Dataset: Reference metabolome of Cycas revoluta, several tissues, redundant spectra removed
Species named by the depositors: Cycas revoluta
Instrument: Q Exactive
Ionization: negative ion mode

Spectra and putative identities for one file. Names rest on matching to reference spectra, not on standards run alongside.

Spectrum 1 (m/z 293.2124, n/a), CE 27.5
57.0345 = 76 C3H5O-
59.0139 = 40 C2H3O2-
64.0290 = 9
113.0971 = 203 C7H13O-
139.1129 = 17 C9H15O-
149.0969 = 10
167.1080 = 24 C10H15O2-
195.1387 = 14 C12H19O2- (loss of C6H10O)
249.2225 = 16 C17H29O- (loss of CO2)
275.2032 = 14
293.2125 = 999 C18H29O3- precursor
ID: Level 3: C18H30O3 | [M-H]- | FA 18:3;O or isomer. The places of the oxygens and of any double bond are not determined. Belongs to fatty acid.

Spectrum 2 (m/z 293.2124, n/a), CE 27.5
57.0344 = 7
59.0338 = 6
83.8692 = 6
96.9599 = 24
117.1307 = 6
125.0972 = 46 C8H13O-
149.0975 = 12 C10H13O-
185.1185 = 116 C10H17O3-
197.1182 = 33 C11H17O3- (loss of C7H12)
221.1540 = 9 C14H21O2- (loss of C4H8O)
249.2234 = 7 C17H29O- (loss of CO2)
265.2172 = 6
275.2024 = 7 C18H27O2- (loss of H2O)
293.2126 = 999 C18H29O3- precursor
ID: Tentative: FA 18:3;O (C18H30O3, [M-H]-). Class: fatty acid.

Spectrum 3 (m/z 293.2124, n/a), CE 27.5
99.0816 = 548 C6H11O-
193.1236 = 232 C12H17O2-
220.1469 = 54
221.1541 = 92 C14H21O2- (loss of C4H8O)
236.1052 = 67
293.2123 = 999 C18H29O3- precursor
ID: Ion formula C18H29O3-; adduct and structure open.

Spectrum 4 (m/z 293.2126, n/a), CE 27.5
83.0499 = 6 C5H7O-
96.9605 = 7
116.1426 = 7
139.1129 = 43 C9H15O-
153.1285 = 32 C10H17O-
185.1827 = 7
191.1804 = 45 C14H23-
247.2069 = 18 C17H27O- (loss of CH2O2)
293.2126 = 999 C18H29O3- precursor
ID: Ion formula C18H29O3-; adduct and structure open.

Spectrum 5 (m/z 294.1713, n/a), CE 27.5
85.0662 = 40 C5H9O-
162.1291 = 138 C11H16N-
164.1445 = 287 C11H18N-
190.1239 = 481 C12H16NO-
206.1558 = 39 C13H20NO- (loss of C3H4O3)
208.1344 = 446 C12H18NO2- (loss of C4H6O2)
232.1707 = 610 C15H22NO- (loss of CH2O3)
276.1606 = 239 C16H22NO3- (loss of H2O)
294.1715 = 999 C16H24NO4- precursor
ID: Ion C16H24NO4-, likely [M-H]- of C16H25NO4; structure open.

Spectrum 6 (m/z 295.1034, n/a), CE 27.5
57.0346 = 52 C3H5O-
59.0139 = 999 C2H3O2-
60.9932 = 53 CHO3-
71.0139 = 437 C3H3O2-
73.0296 = 63 C3H5O2-
75.0088 = 120 C2H3O3-
85.0294 = 138 C4H5O2-
87.0088 = 58 C3H3O3-
88.9881 = 357 C2HO4-
89.0245 = 575 C3H5O3-
101.0244 = 234 C4H5O3-
112.9881 = 72 C4HO4-
113.0244 = 163 C5H5O3-
115.0038 = 233 C4H3O4-
119.0349 = 119 C4H7O4-
161.0454 = 56 C6H9O5-
295.1034 = 810 C11H19O9- precursor
ID: Ion C11H19O9-, likely [M-H]- of C11H20O9; structure open.

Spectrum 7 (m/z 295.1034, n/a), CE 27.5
59.0139 = 999 C2H3O2-
71.0138 = 372 C3H3O2-
73.0294 = 93 C3H5O2-
85.0296 = 137 C4H5O2-
88.9879 = 107 C2HO4-
89.0244 = 285 C3H5O3-
101.0243 = 270 C4H5O3-
113.0243 = 157 C5H5O3-
119.0346 = 134 C4H7O4-
161.0452 = 96 C6H9O5-
295.1035 = 860 C11H19O9- precursor
ID: Ion C11H19O9-, likely [M-H]- of C11H20O9; structure open.

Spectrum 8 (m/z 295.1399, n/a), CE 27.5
59.0138 = 999 C2H3O2-
71.0138 = 546 C3H3O2-
73.0295 = 106 C3H5O2-
85.0295 = 207 C4H5O2-
87.0085 = 70 C3H3O3-
89.0245 = 332 C3H5O3-
101.0244 = 329 C4H5O3-
113.0245 = 221 C5H5O3-
119.0351 = 104 C4H7O4-
161.0456 = 156 C6H9O5-
295.1400 = 256 C12H23O8- precursor
ID: Ion formula C12H23O8-; adduct and structure open.

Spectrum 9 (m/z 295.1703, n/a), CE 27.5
157.0868 = 35
197.0973 = 722 C14H13O- (loss of C6H10O)
199.1131 = 187 C14H15O- (loss of C6H8O)
295.1704 = 999 C20H23O2- precursor
ID: Ion formula C20H23O2-; adduct and structure open.

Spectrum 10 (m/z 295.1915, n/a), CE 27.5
57.0067 = 51
59.0139 = 374 C2H3O2-
92.1007 = 84
135.0820 = 81 C9H11O-
197.8210 = 74
223.1749 = 69
263.1656 = 983 C16H23O3- (loss of CH4O)
280.1677 = 108 C16H24O4-•
295.1913 = 999 C17H27O4- precursor
ID: Ion C17H27O4-, likely [M-H]- of C17H28O4; structure open.

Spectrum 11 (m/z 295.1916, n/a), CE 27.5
59.0138 = 305 C2H3O2-
100.9933 = 40
123.0819 = 43 C8H11O-
140.1716 = 42
248.9030 = 53
263.1651 = 854 C16H23O3- (loss of CH4O)
295.1919 = 999 C17H27O4- precursor
ID: Ion C17H27O4-, likely [M-H]- of C17H28O4; structure open.

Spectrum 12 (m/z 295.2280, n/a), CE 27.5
59.0139 = 21 C2H3O2-
113.0971 = 30 C7H13O-
179.1445 = 16 C12H19O-
195.1392 = 200 C12H19O2-
277.2174 = 202 C18H29O2- (loss of H2O)
295.2281 = 999 C18H31O3- precursor
ID: Ion formula C18H31O3-; adduct and structure open. Likely class: Fatty Acyls.

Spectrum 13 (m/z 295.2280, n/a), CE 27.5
141.1286 = 98 C9H17O-
155.1442 = 56 C10H19O-
249.2225 = 125 C17H29O- (loss of CH2O2)
295.2282 = 999 C18H31O3- precursor
ID: Ion formula C18H31O3-; adduct and structure open. Likely class: Fatty Acyls.

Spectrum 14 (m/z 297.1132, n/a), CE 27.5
93.0342 = 45 C6H5O-
121.0296 = 181 C7H5O2-
161.0609 = 134 C10H9O2-
225.0921 = 44 C15H13O2- (loss of C3H4O2)
241.0506 = 50 C14H9O4- (loss of C4H8)
264.0802 = 40
265.0872 = 126 C17H13O3- (loss of CH4O)
281.0821 = 297 C17H13O4- (loss of CH4)
282.0898 = 999 C17H14O4-•
297.1134 = 890 C18H17O4- precursor
ID: Ion C18H17O4-, likely [M-H]- of C18H18O4; structure open.

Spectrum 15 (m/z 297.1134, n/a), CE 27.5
59.0139 = 93 C2H3O2-
93.0346 = 54 C6H5O-
121.0295 = 158 C7H5O2-
161.0606 = 116 C10H9O2-
199.0978 = 46
211.1344 = 126
225.0924 = 56 C15H13O2- (loss of C3H4O2)
253.0875 = 54 C16H13O3- (loss of C2H4O)
265.0883 = 129
281.0821 = 245 C17H13O4- (loss of CH4)
282.0900 = 999 C17H14O4-•
297.1136 = 884 C18H17O4- precursor
ID: Ion C18H17O4-, likely [M-H]- of C18H18O4; structure open.

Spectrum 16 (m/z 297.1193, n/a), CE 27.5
59.0138 = 999 C2H3O2-
71.0138 = 425 C3H3O2-
73.0295 = 66 C3H5O2-
83.0139 = 43 C4H3O2-
85.0295 = 169 C4H5O2-
89.0244 = 472 C3H5O3-
95.0139 = 46 C5H3O2-
101.0244 = 294 C4H5O3-
113.0245 = 158 C5H5O3-
119.0349 = 182 C4H7O4-
135.0663 = 193 C5H11O4-
161.0457 = 87 C6H9O5-
179.0560 = 87 C6H11O6-
193.0368 = 49
297.1193 = 428 C11H21O9- precursor
ID: Ion formula C11H21O9-; adduct and structure open.

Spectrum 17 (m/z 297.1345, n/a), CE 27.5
59.0140 = 133 C2H3O2-
72.9931 = 121 C2HO3-
75.0087 = 999 C2H3O3-
206.0948 = 64
221.1185 = 94 C13H17O3- (loss of C2H4O3)
297.1345 = 659 C15H21O6- precursor
ID: Ion C15H21O6-, likely [M-H]- of C15H22O6; structure open.

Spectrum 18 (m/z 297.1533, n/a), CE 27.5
59.0139 = 85 C2H3O2-
183.0122 = 722 C8H7O3S-
297.1533 = 999 C16H25O3S- precursor
ID: Ion C16H25O3S-, likely [M-H]- of C16H26O3S; structure open. Likely class: Benzene and substituted derivatives.
Chance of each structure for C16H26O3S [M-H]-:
4-decan-2-ylbenzenesulfonic acid, CCCCCCCCC(C)c1ccc(S(=O)(=O)O)cc1 (0.09)
4-decan-3-ylbenzenesulfonic acid, CCCCCCCC(CC)c1ccc(S(=O)(=O)O)cc1 (0.06)
none of these (0.85)
